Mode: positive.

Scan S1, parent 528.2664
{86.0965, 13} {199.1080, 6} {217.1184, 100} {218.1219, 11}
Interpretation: Unassigned. Observed at 4.8 min.

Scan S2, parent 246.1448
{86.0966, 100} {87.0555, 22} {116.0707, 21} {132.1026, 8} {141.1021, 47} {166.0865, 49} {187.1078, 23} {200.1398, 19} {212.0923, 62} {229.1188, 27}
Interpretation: Ion C10H20N3O4+, likely [M+H]+ of C10H19N3O4; structure open. Likely class: Carboxylic acids and derivatives. Estimated probability 0.95. Observed at 5.0 min.
Ranked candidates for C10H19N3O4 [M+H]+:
  Asparaginyl-Isoleucine, CCC(C)C(NC(=O)C(N)CC(N)=O)C(=O)O: 0.18
  Asn-Leu, CC(C)CC(NC(=O)C(N)CC(N)=O)C(=O)O: 0.04
  none of these: 0.78

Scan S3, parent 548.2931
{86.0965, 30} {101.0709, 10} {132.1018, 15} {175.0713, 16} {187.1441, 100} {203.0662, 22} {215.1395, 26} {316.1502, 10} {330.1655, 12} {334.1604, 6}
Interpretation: Ion C23H42N5O10+, likely [M+H]+ of C23H41N5O10; structure open. Estimated probability 1.00. Observed at 5.1 min.

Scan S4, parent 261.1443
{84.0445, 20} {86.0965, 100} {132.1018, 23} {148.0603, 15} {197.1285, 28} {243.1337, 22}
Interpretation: Ion C11H21N2O5+, likely [M+H]+ of C11H20N2O5; structure open. Likely class: Carboxylic acids and derivatives. Estimated probability 0.98. Observed at 5.2 min.
Ranked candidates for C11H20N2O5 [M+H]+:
  Glu-Leu, CC(C)CC(NC(=O)C(N)CCC(=O)O)C(=O)O: 0.19
  glutamylisoleucine, CCC(C)C(NC(=O)C(N)CCC(=O)O)C(=O)O: 0.10
  none of these: 0.71

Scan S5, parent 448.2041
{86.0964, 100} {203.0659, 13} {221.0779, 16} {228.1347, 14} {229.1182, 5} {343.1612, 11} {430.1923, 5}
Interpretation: Ion C17H30N5O9+, likely [M+H]+ of C17H29N5O9; structure open. Likely class: Polypeptides. Estimated probability 0.99. Observed at 5.6 min.
Ranked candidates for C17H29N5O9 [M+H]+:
  CC(C)CC(N)C(=O)NC(CC(N)=O)C(=O)NC(CC(=O)O)C(=O)NC(CO)C(=O)O (in silico): 0.05
  CC(C)CC(NC(=O)CNC(=O)CN)C(=O)NC(CC(=O)O)C(=O)NC(CO)C(=O)O (in silico): 0.05
  none of these: 0.90

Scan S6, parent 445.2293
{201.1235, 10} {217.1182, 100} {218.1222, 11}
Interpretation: Ion C19H33N4O8+, likely [M+H]+ of C19H32N4O8; structure open. Likely class: Polypeptides. Estimated probability 0.99. Observed at 5.7 min.
Ranked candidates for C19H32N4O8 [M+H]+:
  CCC(C)C(NC(=O)C(N)CC(=O)O)C(=O)N1CCCC1C(=O)NC(C(=O)O)C(C)O (in silico): 0.07
  CC(C)CC(NC(=O)C(N)CC(=O)O)C(=O)N1CCCC1C(=O)NC(C(=O)O)C(C)O (in silico): 0.05
  CC(C)C(NC(=O)C(N)CCC(=O)O)C(=O)N1CCCC1C(=O)NC(C(=O)O)C(C)O (in silico): 0.03
  none of these: 0.85

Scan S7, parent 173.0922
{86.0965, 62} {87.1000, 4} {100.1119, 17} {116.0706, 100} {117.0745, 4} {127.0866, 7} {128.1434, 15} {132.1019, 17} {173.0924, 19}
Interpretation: Glycyl-L-proline, NCC(=O)N1CCCC1C(=O)O or a close isomer (C7H12N2O3, [M+H]+). Likely class: Carboxylic acids and derivatives. Estimated probability 0.92. Observed at 5.9 min.
Ranked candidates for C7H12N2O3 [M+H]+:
  Glycyl-L-proline, NCC(=O)N1CCCC1C(=O)O: 0.92
  none of these: 0.08

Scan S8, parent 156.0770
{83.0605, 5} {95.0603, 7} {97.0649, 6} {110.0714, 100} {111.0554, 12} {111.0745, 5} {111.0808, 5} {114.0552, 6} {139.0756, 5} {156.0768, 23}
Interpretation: [M+H]+ of C6H9N3O2. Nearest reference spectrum histidine, NC(Cc1cnc[nH]1)C(=O)O; the fit is partial, so an isomer is as likely. Compound class: Organic acids and derivatives > Carboxylic acids and derivatives. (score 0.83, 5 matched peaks). Observed at 11.7 min.

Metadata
Species: Homo sapiens
Instrument: Q Exactive
Aspergillus reads: absent
Material: sputum
Method: HILIC positive DDA Q Exactive
Clinical group: cystic fibrosis
Treatment: tobramycin
Extract: methanol, then water/methanol 4:1
Title: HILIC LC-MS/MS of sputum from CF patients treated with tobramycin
